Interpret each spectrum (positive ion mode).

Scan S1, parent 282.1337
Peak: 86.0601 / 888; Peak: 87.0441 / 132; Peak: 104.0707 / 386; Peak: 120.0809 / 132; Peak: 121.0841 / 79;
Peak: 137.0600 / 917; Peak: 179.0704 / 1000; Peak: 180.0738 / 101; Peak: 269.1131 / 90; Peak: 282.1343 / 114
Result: Ion C14H20NO5+, likely [M+H]+ of C14H19NO5; structure open. It comes off at 2.4 min.
Ranked candidates for C14H19NO5 [M+H]+: COc1cc(CCC(=O)NCCCC(=O)O)ccc1O 48%; something else 52%
Annotated peaks: 86.0601: C4H8NO+; 87.0441: C4H7O2+; 104.0707: C4H10NO2+; 120.0809: C8H10N+; 137.0600: C8H9O2+; 179.0704: C10H11O3+; 282.1343: C14H20NO5+ (precursor)

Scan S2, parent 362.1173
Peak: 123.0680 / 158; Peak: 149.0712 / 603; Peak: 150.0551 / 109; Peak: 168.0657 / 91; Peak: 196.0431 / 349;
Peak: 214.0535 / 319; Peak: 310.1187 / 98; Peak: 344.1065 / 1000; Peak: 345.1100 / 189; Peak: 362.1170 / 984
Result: Ion C17H20N3O4S+, likely [M+H]+ of C17H19N3O4S; structure open. Likely class: Benzimidazoles. It comes off at 2.6 min.
Ranked candidates for C17H19N3O4S [M+H]+: 5-hydroxyomeprazole, COc1ccc2nc([S+]([O-])Cc3ncc(CO)c(OC)c3C)[nH]c2c1 30%; COc1ccc2nc(SCc3ncc(CO)c(OC)c3CO)[nH]c2c1 (in silico) 7%; something else 63%
Annotated peaks: 123.0680: C7H9NO+•; 149.0712: C8H9N2O+; 150.0551: C8H8NO2+; 168.0657: C8H10NO3+; 196.0431: C9H10NO2S+; 214.0535: C9H12NO3S+; 310.1187: C17H16N3O3+; 344.1065: C17H18N3O3S+; 362.1170: C17H20N3O4S+ (precursor)

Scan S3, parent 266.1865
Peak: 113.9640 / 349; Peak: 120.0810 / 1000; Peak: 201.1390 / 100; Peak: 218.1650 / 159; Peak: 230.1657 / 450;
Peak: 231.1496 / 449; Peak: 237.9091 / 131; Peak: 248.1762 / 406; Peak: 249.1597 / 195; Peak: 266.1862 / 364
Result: Tentative composition C14H24N3O2+. It comes off at 1.5 min.
Annotated peaks: 120.0810: C8H10N+; 201.1390: C13H17N2+; 218.1650: C13H20N3+; 230.1657: C14H20N3+; 231.1496: C14H19N2O+; 248.1762: C14H22N3O+; 249.1597: C14H21N2O2+; 266.1862: C14H24N3O2+ (precursor)

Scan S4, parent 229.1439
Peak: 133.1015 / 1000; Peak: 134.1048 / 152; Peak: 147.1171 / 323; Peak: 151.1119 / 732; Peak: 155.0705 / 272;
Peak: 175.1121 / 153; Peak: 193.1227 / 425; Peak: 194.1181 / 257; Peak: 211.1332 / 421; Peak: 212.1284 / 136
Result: Ion C12H21O4+, likely [M+H]+ of C12H20O4; structure open. It comes off at 2.6 min.
Ranked candidates for C12H20O4 [M+H]+: 11-hydroxy-9,10-dihydrojasmonic acid, CC(O)CCCC1C(=O)CCC1CC(=O)O 9%; 12-hydroxy-9,10-dihydrojasmonic acid, O=C(O)CC1CCC(=O)C1CCCCCO 6%; CCC(O)CCC1C(=O)CCC1CC(=O)O (in silico) 3%; something else 82%
Annotated peaks: 133.1015: C10H13+; 147.1171: C11H15+; 151.1119: C10H15O+; 155.0705: C8H11O3+; 175.1121: C12H15O+; 193.1227: C12H17O2+; 211.1332: C12H19O3+

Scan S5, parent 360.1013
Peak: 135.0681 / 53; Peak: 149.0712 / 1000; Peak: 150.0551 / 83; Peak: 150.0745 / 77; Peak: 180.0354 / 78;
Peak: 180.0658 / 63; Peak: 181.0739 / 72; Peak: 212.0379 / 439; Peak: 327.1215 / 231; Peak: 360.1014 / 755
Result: Putatively Omeprazole sulfide 5-carboxylic acid (C17H17N3O4S, [M+H]+): COc1c(C(=O)O)cnc(CSc2nc3cc(OC)ccc3[nH]2)c1C. It comes off at 2.7 min.
Annotated peaks: 149.0712: C8H9N2O+; 150.0551: C8H8NO2+; 180.0658: C9H10NO3+; 212.0379: C9H10NO3S+; 327.1215: C17H17N3O4+•; 360.1014: C17H18N3O4S+ (precursor)

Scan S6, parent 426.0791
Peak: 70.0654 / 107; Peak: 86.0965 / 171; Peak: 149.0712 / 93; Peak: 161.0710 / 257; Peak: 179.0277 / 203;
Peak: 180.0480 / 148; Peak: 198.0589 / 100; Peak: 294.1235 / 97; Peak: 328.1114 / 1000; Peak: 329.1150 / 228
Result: Ion C17H20N3O6S2+, likely [M+H]+ of C17H19N3O6S2; structure open. It comes off at 2.8 min.
Annotated peaks: 70.0654: C4H8N+; 86.0965: C5H12N+; 149.0712: C8H9N2O+; 161.0710: C9H9N2O+; 179.0277: C8H7N2OS+; 180.0480: C9H10NOS+; 198.0589: C9H12NO2S+; 328.1114: C17H18N3O2S+

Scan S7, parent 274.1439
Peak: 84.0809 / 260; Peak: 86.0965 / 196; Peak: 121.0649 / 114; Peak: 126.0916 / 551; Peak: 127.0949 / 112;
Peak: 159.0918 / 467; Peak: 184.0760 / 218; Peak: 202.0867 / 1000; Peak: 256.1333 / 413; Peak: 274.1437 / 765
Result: Composition C16H20NO3+; not identified further. It comes off at 2.5 min.
Annotated peaks: 84.0809: C5H10N+; 86.0965: C5H12N+; 121.0649: C8H9O+; 126.0916: C7H12NO+; 184.0760: C12H10NO+; 202.0867: C12H12NO2+; 256.1333: C16H18NO2+; 274.1437: C16H20NO3+ (precursor)

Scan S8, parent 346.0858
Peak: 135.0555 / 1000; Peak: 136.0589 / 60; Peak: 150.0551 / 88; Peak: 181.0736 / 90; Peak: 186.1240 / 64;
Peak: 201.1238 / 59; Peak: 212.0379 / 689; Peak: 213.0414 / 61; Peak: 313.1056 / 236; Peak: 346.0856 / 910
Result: Ion C16H16N3O4S+, likely [M+H]+ of C16H15N3O4S; structure open. It comes off at 2.1 min.
Ranked candidates for C16H15N3O4S [M+H]+: COc1c(C(=O)O)cnc(CSc2nc3ccc(O)cc3[nH]2)c1C (in silico) 19%; something else 81%
Annotated peaks: 135.0555: C7H7N2O+; 150.0551: C8H8NO2+; 212.0379: C9H10NO3S+; 313.1056: C16H15N3O4+•; 346.0856: C16H16N3O4S+ (precursor)

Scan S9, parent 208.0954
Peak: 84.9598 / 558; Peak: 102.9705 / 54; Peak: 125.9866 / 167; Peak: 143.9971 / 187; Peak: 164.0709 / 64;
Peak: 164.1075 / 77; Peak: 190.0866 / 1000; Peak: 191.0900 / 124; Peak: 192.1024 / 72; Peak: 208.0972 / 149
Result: No confident match or formula. It comes off at 2.6 min.

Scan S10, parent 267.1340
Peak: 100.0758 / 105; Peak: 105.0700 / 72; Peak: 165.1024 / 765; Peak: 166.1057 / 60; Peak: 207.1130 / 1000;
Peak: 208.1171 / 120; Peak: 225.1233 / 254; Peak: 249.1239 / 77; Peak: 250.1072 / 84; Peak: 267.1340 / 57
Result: Ion C13H19N2O4+, likely [M+H]+ of C13H18N2O4; structure open. It comes off at 2.7 min.
Annotated peaks: 100.0758: C5H10NO+; 105.0700: C8H9+; 165.1024: C9H13N2O+; 207.1130: C11H15N2O2+; 225.1233: C11H17N2O3+; 249.1239: C13H17N2O3+; 250.1072: C13H16NO4+; 267.1340: C13H19N2O4+ (precursor)

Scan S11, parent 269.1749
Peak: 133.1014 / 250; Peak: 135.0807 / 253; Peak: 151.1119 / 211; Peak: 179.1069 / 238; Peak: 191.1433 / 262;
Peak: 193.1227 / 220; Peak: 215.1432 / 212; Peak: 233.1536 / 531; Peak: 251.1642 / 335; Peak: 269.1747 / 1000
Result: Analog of Verrucarol (CC1=CC2OC3CC(O)C(C)(C2(CO)CC1)C31CO1); mass difference +2.0157, +H2. Likely C15H24O4, observed as [M+H]+. Most simply two more hydrogens (a reduced form), position undetermined. Treat the relationship as a lead only. It comes off at 2.3 min.
Annotated peaks: 133.1014: C10H13+; 135.0807: C9H11O+; 191.1433: C13H19O+; 215.1432: C15H19O+; 233.1536: C15H21O2+; 251.1642: C15H23O3+; 269.1747: C15H25O4+ (precursor)

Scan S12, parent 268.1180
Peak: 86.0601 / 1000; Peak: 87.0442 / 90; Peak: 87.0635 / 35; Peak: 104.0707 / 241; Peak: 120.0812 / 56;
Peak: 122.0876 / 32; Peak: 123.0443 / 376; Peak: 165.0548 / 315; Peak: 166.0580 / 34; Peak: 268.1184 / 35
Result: Ion C13H18NO5+, likely [M+H]+ of C13H17NO5; structure open. Likely class: Carboxylic acids and derivatives. It comes off at 1.6 min.
Ranked candidates for C13H17NO5 [M+H]+: O=C(O)CCCNC(=O)CCc1ccc(O)c(O)c1 (in silico) 22%; something else 78%
Annotated peaks: 86.0601: C4H8NO+; 87.0442: C4H7O2+; 104.0707: C4H10NO2+; 120.0812: C8H10N+; 123.0443: C7H7O2+; 165.0548: C9H9O3+; 268.1184: C13H18NO5+ (precursor)

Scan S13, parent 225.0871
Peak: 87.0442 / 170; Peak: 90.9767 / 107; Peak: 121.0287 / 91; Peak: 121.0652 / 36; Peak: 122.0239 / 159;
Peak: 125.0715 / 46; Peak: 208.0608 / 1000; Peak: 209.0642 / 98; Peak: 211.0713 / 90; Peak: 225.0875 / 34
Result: Composition C10H13N2O4+; not identified further. It comes off at 1.9 min.
Annotated peaks: 87.0442: C4H7O2+; 121.0287: C7H5O2+; 122.0239: C6H4NO2+; 125.0715: C6H9N2O+; 208.0608: C10H10NO4+; 211.0713: C9H11N2O4+; 225.0875: C10H13N2O4+ (precursor)

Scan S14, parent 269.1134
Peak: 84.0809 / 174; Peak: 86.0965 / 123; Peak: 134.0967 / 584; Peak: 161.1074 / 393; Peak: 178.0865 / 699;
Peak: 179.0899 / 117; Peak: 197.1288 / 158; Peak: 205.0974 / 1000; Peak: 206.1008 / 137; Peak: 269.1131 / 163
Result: Ion C12H17N2O5+, likely [M+H]+ of C12H16N2O5; structure open. Likely class: Carboxylic acids and derivatives. It comes off at 2.1 min.
Ranked candidates for C12H16N2O5 [M+H]+: NC(CCCCn1c(C=O)ccc1C(=O)O)C(=O)O (in silico) 18%; something else 82%
Annotated peaks: 84.0809: C5H10N+; 86.0965: C5H12N+; 134.0967: C9H12N+; 161.1074: C10H13N2+; 178.0865: C10H12NO2+; 197.1288: C10H17N2O2+; 205.0974: C11H13N2O2+; 269.1131: C12H17N2O5+ (precursor)

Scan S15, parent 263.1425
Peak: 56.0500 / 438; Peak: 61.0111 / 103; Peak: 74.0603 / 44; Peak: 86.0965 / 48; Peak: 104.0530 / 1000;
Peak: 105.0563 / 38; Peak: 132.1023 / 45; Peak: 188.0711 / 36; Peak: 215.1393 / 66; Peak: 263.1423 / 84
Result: Ion C11H23N2O3S+, likely [M+H]+ of C11H22N2O3S; structure open. It comes off at 1.9 min.
Ranked candidates for C11H22N2O3S [M+H]+: methionylisoleucine, CCC(C)C(NC(=O)C(N)CCSC)C(=O)O 42%; Met-Leu, CSCCC(N)C(=O)NC(CC(C)C)C(=O)O 17%; something else 41%
Annotated peaks: 56.0500: C3H6N+; 61.0111: C2H5S+; 74.0603: C3H8NO+; 86.0965: C5H12N+; 104.0530: C4H10NS+; 132.1023: C6H14NO2+; 215.1393: C10H19N2O3+; 263.1423: C11H23N2O3S+ (precursor)

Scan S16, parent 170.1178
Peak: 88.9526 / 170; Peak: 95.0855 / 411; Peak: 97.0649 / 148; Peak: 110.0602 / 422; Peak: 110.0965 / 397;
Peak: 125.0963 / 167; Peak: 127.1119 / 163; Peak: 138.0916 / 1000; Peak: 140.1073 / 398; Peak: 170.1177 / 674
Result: Composition C9H16NO2+; not identified further. It comes off at 2.5 min.
Annotated peaks: 95.0855: C7H11+; 97.0649: C6H9O+; 110.0602: C6H8NO+; 110.0965: C7H12N+; 125.0963: C8H13O+; 127.1119: C8H15O+; 138.0916: C8H12NO+; 140.1073: C8H14NO+; 170.1177: C9H16NO2+ (precursor)

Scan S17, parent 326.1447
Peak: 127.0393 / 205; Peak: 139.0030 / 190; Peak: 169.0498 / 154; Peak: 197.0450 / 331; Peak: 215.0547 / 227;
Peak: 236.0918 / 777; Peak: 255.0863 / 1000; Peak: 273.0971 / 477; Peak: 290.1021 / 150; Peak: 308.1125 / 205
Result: Composition C12H24NO9+; not identified further. It comes off at 1.4 min.
Annotated peaks: 127.0393: C6H7O3+; 169.0498: C8H9O4+; 197.0450: C9H9O5+; 215.0547: C9H11O6+; 236.0918: C12H14NO4+; 255.0863: C12H15O6+; 273.0971: C12H17O7+

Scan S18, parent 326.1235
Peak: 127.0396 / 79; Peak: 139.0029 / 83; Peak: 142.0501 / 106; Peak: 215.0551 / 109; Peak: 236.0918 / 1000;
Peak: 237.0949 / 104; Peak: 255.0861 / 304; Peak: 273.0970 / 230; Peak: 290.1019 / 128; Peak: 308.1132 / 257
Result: Ion C15H20NO7+, likely [M+H]+ of C15H19NO7; structure open. It comes off at 1.4 min.
Ranked candidates for C15H19NO7 [M+H]+: O=C(O)C(Cc1ccccc1)N=CC1(O)OCC(O)C(O)C1O 24%; something else 76%
Annotated peaks: 127.0396: C6H7O3+; 142.0501: C6H8NO3+; 215.0551: C9H11O6+; 236.0918: C12H14NO4+; 255.0861: C12H15O6+; 273.0970: C12H17O7+; 290.1019: C15H16NO5+; 308.1132: C15H18NO6+

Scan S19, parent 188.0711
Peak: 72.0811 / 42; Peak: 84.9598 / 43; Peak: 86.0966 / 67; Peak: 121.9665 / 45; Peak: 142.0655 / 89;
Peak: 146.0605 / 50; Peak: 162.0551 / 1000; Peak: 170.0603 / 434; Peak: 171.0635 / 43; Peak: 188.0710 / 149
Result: Composition C11H10NO2+; not identified further. It comes off at 2.0 min.
Annotated peaks: 142.0655: C10H8N+; 146.0605: C9H8NO+; 162.0551: C9H8NO2+; 170.0603: C11H8NO+; 188.0710: C11H10NO2+ (precursor)

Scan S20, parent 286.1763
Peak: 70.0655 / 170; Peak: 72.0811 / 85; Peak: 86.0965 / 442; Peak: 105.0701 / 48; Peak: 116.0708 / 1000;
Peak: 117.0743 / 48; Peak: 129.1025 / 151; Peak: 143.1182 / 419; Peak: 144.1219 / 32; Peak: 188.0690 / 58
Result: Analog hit: Leucylproline | CC(C)CC(N)C(=O)N1CCCC1C(=O)O | [M+H]+ | delta +57.0215 | +C2H3NO. That gives C13H23N3O4 ([M+H]+). Treat the relationship as a lead only. It comes off at 2.1 min.
Annotated peaks: 70.0655: C4H8N+; 72.0811: C4H10N+; 86.0965: C5H12N+; 105.0701: C8H9+; 116.0708: C5H10NO2+; 129.1025: C6H13N2O+; 143.1182: C7H15N2O+

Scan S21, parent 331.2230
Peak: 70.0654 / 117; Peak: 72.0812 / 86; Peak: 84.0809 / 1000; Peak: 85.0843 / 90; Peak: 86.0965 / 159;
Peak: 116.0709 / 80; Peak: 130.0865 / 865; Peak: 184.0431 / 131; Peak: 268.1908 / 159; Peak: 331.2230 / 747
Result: Level 3: related to the [M+H]+ ion of Lys-C8:0, CCCCCCCC(=O)NC(CCCCN)C(=O)O, with +C2H2O2 (+58.0055 Da). Likely C16H30N2O5, observed as [M+H]+. The formula is firmer than the structure. It comes off at 1.6 min.
Annotated peaks: 70.0654: C4H8N+; 72.0812: C4H10N+; 84.0809: C5H10N+; 86.0965: C5H12N+; 116.0709: C5H10NO2+; 130.0865: C6H12NO2+; 268.1908: C15H26NO3+; 331.2230: C16H31N2O5+ (precursor)

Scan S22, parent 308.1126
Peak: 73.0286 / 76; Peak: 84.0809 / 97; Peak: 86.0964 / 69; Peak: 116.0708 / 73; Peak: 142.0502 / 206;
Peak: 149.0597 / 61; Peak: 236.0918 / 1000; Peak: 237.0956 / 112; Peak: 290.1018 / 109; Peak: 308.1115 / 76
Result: Tentative composition C15H18NO6+. It comes off at 1.4 min.
Annotated peaks: 73.0286: C3H5O2+; 84.0809: C5H10N+; 86.0964: C5H12N+; 116.0708: C5H10NO2+; 142.0502: C6H8NO3+; 149.0597: C9H9O2+; 236.0918: C12H14NO4+; 290.1018: C15H16NO5+; 308.1115: C15H18NO6+ (precursor)

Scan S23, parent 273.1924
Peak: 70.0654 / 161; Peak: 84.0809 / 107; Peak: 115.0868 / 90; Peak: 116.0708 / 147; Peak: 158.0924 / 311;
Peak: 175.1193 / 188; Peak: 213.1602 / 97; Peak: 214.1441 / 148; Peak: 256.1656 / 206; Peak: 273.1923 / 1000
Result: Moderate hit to Arg-C6:0, CCCCCC(=O)NC(CCCNC(=N)N)C(=O)O; C12H24N4O3 as [M+H]+. The formula is firmer than the structure. It comes off at 2.2 min.
Annotated peaks: 84.0809: C5H10N+; 115.0868: C5H11N2O+; 116.0708: C5H10NO2+; 158.0924: C6H12N3O2+; 175.1193: C6H15N4O2+; 213.1602: C11H21N2O2+; 214.1441: C11H20NO3+; 256.1656: C12H22N3O3+; 273.1923: C12H25N4O3+ (precursor)

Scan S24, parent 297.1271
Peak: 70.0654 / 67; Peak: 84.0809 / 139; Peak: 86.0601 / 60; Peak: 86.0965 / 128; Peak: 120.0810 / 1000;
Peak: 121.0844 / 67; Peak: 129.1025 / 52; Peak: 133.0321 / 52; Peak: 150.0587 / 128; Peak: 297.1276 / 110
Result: [M+H]+ of C14H20N2O3S. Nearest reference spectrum H-Phe-Met-OH, CSCCC(NC(=O)C(N)Cc1ccccc1)C(=O)O; the fit is partial, so an isomer is as likely. It comes off at 2.3 min.
Annotated peaks: 70.0654: C4H8N+; 84.0809: C5H10N+; 86.0965: C5H12N+; 120.0810: C8H10N+; 133.0321: C5H9O2S+; 150.0587: C5H12NO2S+; 297.1276: C14H21N2O3S+ (precursor)

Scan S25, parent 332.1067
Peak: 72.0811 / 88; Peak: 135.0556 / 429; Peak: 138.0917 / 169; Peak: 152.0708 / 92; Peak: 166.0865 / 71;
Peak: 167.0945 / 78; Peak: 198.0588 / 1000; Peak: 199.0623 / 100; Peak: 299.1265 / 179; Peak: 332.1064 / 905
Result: Ion C16H18N3O3S+, likely [M+H]+ of C16H17N3O3S; structure open. Likely class: Benzimidazoles. It comes off at 2.3 min.
Ranked candidates for C16H17N3O3S [M+H]+: COc1c(CO)cnc(CSc2nc3ccc(O)cc3[nH]2)c1C (in silico) 15%; COc1c(C)cnc(CSc2nc3ccc(O)cc3[nH]2)c1OC 8%; something else 77%
Annotated peaks: 72.0811: C4H10N+; 135.0556: C7H7N2O+; 138.0917: C8H12NO+; 152.0708: C8H10NO2+; 166.0865: C9H12NO2+; 198.0588: C9H12NO2S+; 299.1265: C16H17N3O3+•; 332.1064: C16H18N3O3S+ (precursor)

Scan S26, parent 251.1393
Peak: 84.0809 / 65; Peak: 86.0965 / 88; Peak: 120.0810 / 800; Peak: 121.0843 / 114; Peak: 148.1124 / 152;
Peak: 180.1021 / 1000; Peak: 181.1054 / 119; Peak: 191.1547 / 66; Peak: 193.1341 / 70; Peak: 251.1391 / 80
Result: Ion C13H19N2O3+, likely [M+H]+ of C13H18N2O3; structure open. Likely class: Carboxylic acids and derivatives. It comes off at 2.4 min.
Ranked candidates for C13H18N2O3 [M+H]+: COC(=O)C(Cc1ccccc1)NC(=O)C(C)N 18%; something else 82%
Annotated peaks: 84.0809: C5H10N+; 86.0965: C5H12N+; 120.0810: C8H10N+; 148.1124: C10H14N+; 180.1021: C10H14NO2+; 193.1341: C11H17N2O+; 251.1391: C13H19N2O3+ (precursor)

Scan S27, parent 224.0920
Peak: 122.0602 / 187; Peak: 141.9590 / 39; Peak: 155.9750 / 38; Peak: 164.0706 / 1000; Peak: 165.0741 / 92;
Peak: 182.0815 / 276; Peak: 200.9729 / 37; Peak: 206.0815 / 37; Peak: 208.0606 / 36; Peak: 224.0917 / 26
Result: Ion C11H14NO4+, likely [M+H]+ of C11H13NO4; structure open. Likely class: Phenylpropanoic acids. It comes off at 2.4 min.
Ranked candidates for C11H13NO4 [M+H]+: 3-(3-acetamido-4-hydroxyphenyl)propanoic acid, CC(=O)Nc1cc(CCC(=O)O)ccc1O 26%; something else 74%
Annotated peaks: 122.0602: C7H8NO+; 164.0706: C9H10NO2+; 182.0815: C9H12NO3+; 224.0917: C11H14NO4+ (precursor)

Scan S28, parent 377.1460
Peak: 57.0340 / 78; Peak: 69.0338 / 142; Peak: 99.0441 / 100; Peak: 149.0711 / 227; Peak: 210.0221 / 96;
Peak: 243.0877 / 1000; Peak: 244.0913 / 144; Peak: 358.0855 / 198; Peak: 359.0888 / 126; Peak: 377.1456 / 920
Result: C17H20N4O6, [M+H]+: Riboflavin or an isomer (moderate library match). Cc1cc2nc3c(O)nc(=O)nc-3n(CC(O)C(O)C(O)CO)c2cc1C. It comes off at 2.4 min.
Annotated peaks: 57.0340: C3H5O+; 69.0338: C4H5O+; 99.0441: C5H7O2+; 377.1456: C17H21N4O6+ (precursor)

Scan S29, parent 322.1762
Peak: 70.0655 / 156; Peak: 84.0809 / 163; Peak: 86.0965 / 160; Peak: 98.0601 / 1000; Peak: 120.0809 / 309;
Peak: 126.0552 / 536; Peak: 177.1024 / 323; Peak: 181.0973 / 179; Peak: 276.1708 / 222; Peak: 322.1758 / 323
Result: Ion C16H24N3O4+, likely [M+H]+ of C16H23N3O4; structure open. It comes off at 2.4 min.
Annotated peaks: 70.0655: C4H8N+; 84.0809: C5H10N+; 86.0965: C5H12N+; 98.0601: C5H8NO+; 120.0809: C8H10N+; 126.0552: C6H8NO2+; 177.1024: C10H13N2O+; 181.0973: C9H13N2O2+; 276.1708: C15H22N3O2+; 322.1758: C16H24N3O4+ (precursor)

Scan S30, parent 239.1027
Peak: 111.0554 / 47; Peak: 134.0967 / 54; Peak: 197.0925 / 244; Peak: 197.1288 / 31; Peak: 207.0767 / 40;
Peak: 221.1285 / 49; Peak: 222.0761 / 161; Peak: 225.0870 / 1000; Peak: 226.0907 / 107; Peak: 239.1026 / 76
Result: Ion C11H15N2O4+, likely [M+H]+ of C11H14N2O4; structure open. It comes off at 2.3 min.
Annotated peaks: 111.0554: C5H7N2O+; 134.0967: C9H12N+; 197.0925: C9H13N2O3+; 207.0767: C10H11N2O3+; 222.0761: C11H12NO4+; 225.0870: C10H13N2O4+; 239.1026: C11H15N2O4+ (precursor)

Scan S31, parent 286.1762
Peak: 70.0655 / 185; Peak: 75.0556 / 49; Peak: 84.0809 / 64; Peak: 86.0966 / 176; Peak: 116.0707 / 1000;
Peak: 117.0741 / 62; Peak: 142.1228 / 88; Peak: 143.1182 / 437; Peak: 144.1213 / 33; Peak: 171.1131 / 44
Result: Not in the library, but it fragments like Valylproline (CC(C)C(N)C(=O)N1CCCC1C(=O)O) offset by +71.0371 = +C3H5NO. Ion C13H24N3O4+, neutral C13H23N3O4. The scaffold is a hypothesis. It comes off at 1.7 min.
Annotated peaks: 70.0655: C4H8N+; 84.0809: C5H10N+; 86.0966: C5H12N+; 116.0707: C5H10NO2+; 143.1182: C7H15N2O+

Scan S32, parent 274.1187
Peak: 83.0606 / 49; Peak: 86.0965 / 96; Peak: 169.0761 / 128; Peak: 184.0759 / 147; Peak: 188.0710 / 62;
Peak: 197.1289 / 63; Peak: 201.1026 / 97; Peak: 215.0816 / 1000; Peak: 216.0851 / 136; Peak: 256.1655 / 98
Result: Ion C14H16N3O3+, likely [M+H]+ of C14H15N3O3; structure open. It comes off at 2.1 min.
Ranked candidates for C14H15N3O3 [M+H]+: NC(=O)CC1NC(C(=O)O)Cc2c1[nH]c1ccccc21 (in silico) 12%; something else 88%
Annotated peaks: 83.0606: C4H7N2+; 169.0761: C11H9N2+; 184.0759: C12H10NO+; 188.0710: C11H10NO2+; 201.1026: C12H13N2O+; 215.0816: C12H11N2O2+

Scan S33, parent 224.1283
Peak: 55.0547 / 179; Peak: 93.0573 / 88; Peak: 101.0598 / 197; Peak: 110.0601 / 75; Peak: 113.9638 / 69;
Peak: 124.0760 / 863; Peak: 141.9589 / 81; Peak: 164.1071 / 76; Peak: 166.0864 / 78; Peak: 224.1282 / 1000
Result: Composition C12H18NO3+; not identified further. It comes off at 2.8 min.
Annotated peaks: 55.0547: C4H7+; 93.0573: C6H7N+•; 101.0598: C5H9O2+; 110.0601: C6H8NO+; 124.0760: C7H10NO+; 164.1071: C10H14NO+; 166.0864: C9H12NO2+; 224.1282: C12H18NO3+ (precursor)

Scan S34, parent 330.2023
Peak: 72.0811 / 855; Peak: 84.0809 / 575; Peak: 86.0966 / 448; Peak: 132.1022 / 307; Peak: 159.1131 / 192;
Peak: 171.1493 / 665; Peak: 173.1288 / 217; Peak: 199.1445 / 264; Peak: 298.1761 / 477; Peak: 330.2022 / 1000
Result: Tentative composition C15H28N3O5+. It comes off at 2.7 min.
Annotated peaks: 72.0811: C4H10N+; 84.0809: C5H10N+; 86.0966: C5H12N+; 132.1022: C6H14NO2+; 159.1131: C7H15N2O2+; 171.1493: C9H19N2O+; 173.1288: C8H17N2O2+; 199.1445: C10H19N2O2+; 298.1761: C14H24N3O4+; 330.2022: C15H28N3O5+ (precursor)

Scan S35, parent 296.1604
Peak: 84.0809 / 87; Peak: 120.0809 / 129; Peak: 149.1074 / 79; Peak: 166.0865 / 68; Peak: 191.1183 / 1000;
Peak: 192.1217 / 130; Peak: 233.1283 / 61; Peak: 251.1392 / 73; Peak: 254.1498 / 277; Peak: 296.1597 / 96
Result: Tentative composition C14H22N3O4+. It comes off at 1.8 min.
Ranked candidates for C14H18N2O4 [M+NH4]+: 2-(2-acetamidopropanoylamino)-3-phenylpropanoic acid, CC(=O)NC(C)C(=O)NC(Cc1ccccc1)C(=O)O 15%; something else 85%
Annotated peaks: 84.0809: C5H10N+; 120.0809: C8H10N+; 149.1074: C9H13N2+; 166.0865: C9H12NO2+; 191.1183: C11H15N2O+; 233.1283: C13H17N2O2+; 251.1392: C13H19N2O3+; 254.1498: C12H20N3O3+; 296.1597: C14H22N3O4+ (precursor)

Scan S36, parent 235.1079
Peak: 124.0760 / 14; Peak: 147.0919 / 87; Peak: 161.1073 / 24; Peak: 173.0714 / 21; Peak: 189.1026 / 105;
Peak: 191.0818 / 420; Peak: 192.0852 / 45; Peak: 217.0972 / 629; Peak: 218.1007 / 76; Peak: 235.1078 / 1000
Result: Composition C12H15N2O3+; not identified further. It comes off at 2.8 min.
Annotated peaks: 147.0919: C9H11N2+; 189.1026: C11H13N2O+; 191.0818: C10H11N2O2+; 217.0972: C12H13N2O2+; 235.1078: C12H15N2O3+ (precursor)

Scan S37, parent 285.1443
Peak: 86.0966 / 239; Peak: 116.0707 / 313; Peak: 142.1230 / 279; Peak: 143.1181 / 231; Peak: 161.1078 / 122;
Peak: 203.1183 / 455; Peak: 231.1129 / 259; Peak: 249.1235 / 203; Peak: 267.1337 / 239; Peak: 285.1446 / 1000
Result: Ion C13H21N2O5+, likely [M+H]+ of C13H20N2O5; structure open. It comes off at 1.7 min.
Annotated peaks: 86.0966: C5H12N+; 116.0707: C5H10NO2+; 142.1230: C8H16NO+; 143.1181: C7H15N2O+; 161.1078: C10H13N2+; 203.1183: C12H15N2O+; 231.1129: C13H15N2O2+; 249.1235: C13H17N2O3+; 267.1337: C13H19N2O4+; 285.1446: C13H21N2O5+ (precursor)

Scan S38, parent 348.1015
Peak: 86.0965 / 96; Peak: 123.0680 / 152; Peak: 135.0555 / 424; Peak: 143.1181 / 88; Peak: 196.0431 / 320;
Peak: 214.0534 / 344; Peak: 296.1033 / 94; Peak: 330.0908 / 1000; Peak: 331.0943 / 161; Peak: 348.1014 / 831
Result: Ion C16H18N3O4S+, likely [M+H]+ of C16H17N3O4S; structure open. It comes off at 2.2 min.
Ranked candidates for C16H17N3O4S [M+H]+: COc1c(CO)cnc(CSc2nc3ccc(O)cc3[nH]2)c1CO (in silico) 14%; COc1c(CO)cnc(CS(=O)c2nc3ccc(O)cc3[nH]2)c1C (in silico) 4%; something else 82%
Annotated peaks: 86.0965: C5H12N+; 123.0680: C7H9NO+•; 135.0555: C7H7N2O+; 196.0431: C9H10NO2S+; 214.0534: C9H12NO3S+; 296.1033: C16H14N3O3+; 330.0908: C16H16N3O3S+; 348.1014: C16H18N3O4S+ (precursor)

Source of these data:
Organism: Homo sapiens
Instrument: Q Exactive
Preparation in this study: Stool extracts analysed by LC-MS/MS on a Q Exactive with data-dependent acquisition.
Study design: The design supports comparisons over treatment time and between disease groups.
Material: feces
Time: week 2
Clinical group: inflammatory bowel disease
Data set: Untargeted Metabolomics Samples UCSD
Keywords: untargeted metabolomics, LCMS
